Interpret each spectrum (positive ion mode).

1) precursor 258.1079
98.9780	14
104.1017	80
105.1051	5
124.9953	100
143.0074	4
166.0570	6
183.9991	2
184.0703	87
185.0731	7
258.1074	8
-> Glycero-3-phosphocholine, C8H20NO6P, [M+H]+, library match (level 2). SMILES C[N+](C)(C)CCOP(=O)([O-])OCC(O)CO. Compound class: Lipids and lipid-like molecules > Glycerophospholipids. Retention time: 17 s.

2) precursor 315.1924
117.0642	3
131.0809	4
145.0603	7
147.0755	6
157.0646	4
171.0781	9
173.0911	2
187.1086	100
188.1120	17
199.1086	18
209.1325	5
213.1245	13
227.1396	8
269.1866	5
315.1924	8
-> Composition C18H28NaO3+; not identified further. Another ion of the same compound would help confirm this. Estimated probability 0.94. Retention time: 346 s.
Assigned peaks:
  171.0781 C10H12NaO+
  187.1086 C11H16NaO+
  199.1086 C12H16NaO+
  209.1325 C16H17+
  213.1245 C13H18NaO+
  227.1396 C14H20NaO+ (C4H8O2 lost)
  269.1866 C17H26NaO+ (CH2O2 lost)
  315.1924 C18H28NaO3+ precursor

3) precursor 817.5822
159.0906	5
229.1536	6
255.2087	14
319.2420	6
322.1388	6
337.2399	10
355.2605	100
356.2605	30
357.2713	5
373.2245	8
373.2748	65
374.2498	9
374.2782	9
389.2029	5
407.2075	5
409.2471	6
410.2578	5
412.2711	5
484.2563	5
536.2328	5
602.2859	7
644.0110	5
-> Composition C48H81O10+; not identified further. Class: Steroids and steroid derivatives. Estimated probability 1.00. Retention time: 294 s.
Assigned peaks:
  255.2087 C19H27+
  319.2420 C24H31+
  337.2399 C20H33O4+
  355.2605 C24H35O2+
  373.2245 C19H33O7+
  373.2748 C24H37O3+
  407.2075 C22H31O7+
Structure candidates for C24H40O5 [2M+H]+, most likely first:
  cholic acid, CC(CCC(=O)O)C1CCC2C3C(O)CC4CC(O)CCC4(C)C3CC(O)C12C (0.30)
  something else (0.70)

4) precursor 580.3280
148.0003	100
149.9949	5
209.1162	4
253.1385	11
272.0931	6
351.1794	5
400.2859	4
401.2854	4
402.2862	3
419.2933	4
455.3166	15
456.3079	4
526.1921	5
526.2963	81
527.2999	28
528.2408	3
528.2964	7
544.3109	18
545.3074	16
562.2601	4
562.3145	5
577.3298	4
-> C29H51NNaO7S+; most likely C29H51NO7S as [M+Na]+. No structure assigned. Estimated probability 0.94. Retention time: 291 s.
Assigned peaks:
  148.0003 C5H3NNaO3+
  253.1385 C12H22NaO4+
  562.3145 C29H49NNaO6S+ (H2O lost)
Structure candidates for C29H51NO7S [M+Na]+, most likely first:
  CC(CCCC(C)C1CCC2C3C(O)CC4CC(O)CCC4(C)C3CC(O)C12C)C(=O)NCCS(=O)(=O)O (0.30)
  something else (0.70)

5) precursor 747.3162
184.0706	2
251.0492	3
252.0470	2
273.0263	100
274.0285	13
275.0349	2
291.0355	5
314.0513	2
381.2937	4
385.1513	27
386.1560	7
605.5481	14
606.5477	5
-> Composition C40H54NaO8P2+; not identified further. Estimated probability 0.98. Retention time: 416 s.
Structure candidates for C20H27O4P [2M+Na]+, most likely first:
  2-Ethylhexyl diphenyl phosphate, CCCCC(CC)COP(=O)(Oc1ccccc1)Oc1ccccc1 (0.30)
  octyl diphenyl phosphate, CCCCCCCCOP(=O)(Oc1ccccc1)Oc1ccccc1 (0.04)
  something else (0.66)

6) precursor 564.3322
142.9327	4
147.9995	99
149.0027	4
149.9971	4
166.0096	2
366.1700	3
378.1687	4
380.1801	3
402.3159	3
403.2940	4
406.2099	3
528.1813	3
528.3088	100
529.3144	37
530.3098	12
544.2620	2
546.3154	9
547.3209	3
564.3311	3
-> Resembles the [M+Na]+ spectrum of Taurodeoxycholic acid (CC(CCC(=O)NCCS(=O)(=O)O)C1CCC2C3CCC4CC(O)CCC4(C)C3CC(O)C12C, m/z 522.2860); the precursor differs by +C3H6. That gives C29H51NO6S ([M+Na]+). The link is tentative. Retention time: 322 s.
Assigned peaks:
  147.9995 C5H3NNaO3+
  149.9971 C5H5NNaOS+
  378.1687 C18H29NNaO4S+
  564.3311 C29H51NNaO6S+ precursor

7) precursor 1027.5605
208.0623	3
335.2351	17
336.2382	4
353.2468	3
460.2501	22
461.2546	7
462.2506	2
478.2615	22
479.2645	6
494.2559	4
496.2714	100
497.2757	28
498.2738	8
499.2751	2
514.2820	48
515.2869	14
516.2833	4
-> Composition C52H87N2O14S2+; not identified further. Class: Steroids and steroid derivatives. Estimated probability 0.99. Retention time: 242 s.

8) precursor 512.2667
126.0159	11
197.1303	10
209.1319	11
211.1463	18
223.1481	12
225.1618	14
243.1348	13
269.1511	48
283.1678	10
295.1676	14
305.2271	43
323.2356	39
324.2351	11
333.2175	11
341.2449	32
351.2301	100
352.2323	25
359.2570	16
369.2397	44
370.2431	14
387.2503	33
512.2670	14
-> C26H42NO7S+; most likely C26H41NO7S as [M+H]+. No structure assigned. Class: Steroids and steroid derivatives. Estimated probability 0.76. Retention time: 233 s.
Assigned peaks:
  197.1303 C15H17+
  209.1319 C16H17+
  211.1463 C16H19+
  223.1481 C17H19+
  225.1618 C17H21+
  269.1511 C18H21O2+
  283.1678 C19H23O2+
  323.2356 C23H31O+
  333.2175 C24H29O+
  341.2449 C23H33O2+
  351.2301 C24H31O2+
  359.2570 C23H35O3+
  369.2397 C24H33O3+
  387.2503 C24H35O4+
  512.2670 C26H42NO7S+ precursor
Structure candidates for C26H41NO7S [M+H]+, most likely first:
  CC(CCC(=O)NCCS(=O)(=O)O)C1CCC2C3C(=O)CC4CC(O)CCC4(C)C3CC(=O)C12C (in silico) (0.13)
  something else (0.87)

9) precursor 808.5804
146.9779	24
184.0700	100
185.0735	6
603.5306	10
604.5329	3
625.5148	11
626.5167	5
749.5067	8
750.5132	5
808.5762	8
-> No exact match. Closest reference: PC 36:1 ([M+Na]+ 810.5983), shifted by -2.0157 (-H2). Likely C44H84NO8P, observed as [M+Na]+. Treat the relationship as a lead only. Retention time: 394 s.
Assigned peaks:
  749.5067 C41H75NaO8P+ (C3H9N lost)
  808.5762 C44H84NNaO8P+ precursor

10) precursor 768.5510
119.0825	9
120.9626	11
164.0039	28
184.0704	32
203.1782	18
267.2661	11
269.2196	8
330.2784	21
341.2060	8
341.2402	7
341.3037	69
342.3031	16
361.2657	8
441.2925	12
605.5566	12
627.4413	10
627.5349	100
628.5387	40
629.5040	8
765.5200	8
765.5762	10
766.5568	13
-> Composition C43H79NO8P+; not identified further. Class: Glycerophospholipids. Estimated probability 1.00. Retention time: 520 s.
Assigned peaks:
  203.1782 C15H23+
  267.2661 C18H35O+
  330.2784 C22H36NO+
  341.2060 C15H34O6P+
  341.3037 C21H41O3+
  627.4413 C35H64O7P+
  627.5349 C41H71O4+
  629.5040 C40H70O3P+

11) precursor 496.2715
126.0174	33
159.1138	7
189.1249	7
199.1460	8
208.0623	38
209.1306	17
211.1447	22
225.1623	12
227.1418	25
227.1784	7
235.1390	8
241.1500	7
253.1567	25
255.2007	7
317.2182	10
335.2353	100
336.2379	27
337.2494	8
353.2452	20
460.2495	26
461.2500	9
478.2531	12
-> Composition C26H42NO6S+; not identified further. Estimated probability 0.96. Retention time: 242 s.
Assigned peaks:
  126.0174 C5H4NO3+
  199.1460 C15H19+
  208.0623 C7H14NO4S+
  209.1306 C16H17+
  225.1623 C17H21+
  227.1418 C16H19O+
  227.1784 C17H23+
  253.1567 C18H21O+
  335.2353 C24H31O+
  337.2494 C24H33O+
  353.2452 C24H33O2+
  460.2495 C26H38NO4S+ (2 H2O lost)

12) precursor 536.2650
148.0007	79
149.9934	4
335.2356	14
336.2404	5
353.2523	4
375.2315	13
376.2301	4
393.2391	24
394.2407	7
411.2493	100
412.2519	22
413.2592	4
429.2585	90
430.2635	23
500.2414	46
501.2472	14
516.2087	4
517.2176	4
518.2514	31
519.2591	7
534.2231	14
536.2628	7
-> Level 3: C26H43NO7S | [M+Na]+ | CC(CCC(=O)NCCS(=O)(=O)O)C1CCC2C3C(O)CC4CC(=O)CCC4(C)C3CC(O)C12C or isomer. Retention time: 242 s.
Assigned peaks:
  148.0007 C5H3NNaO3+
  518.2514 C26H41NNaO6S+ (H2O lost)
  536.2628 C26H43NNaO7S+ precursor

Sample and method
Source given for the study: animalia
MS platform: maXis
Preparation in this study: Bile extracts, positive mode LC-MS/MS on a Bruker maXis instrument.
Method: positive mode LC-MS/MS, maXis
Material: bile
Dataset: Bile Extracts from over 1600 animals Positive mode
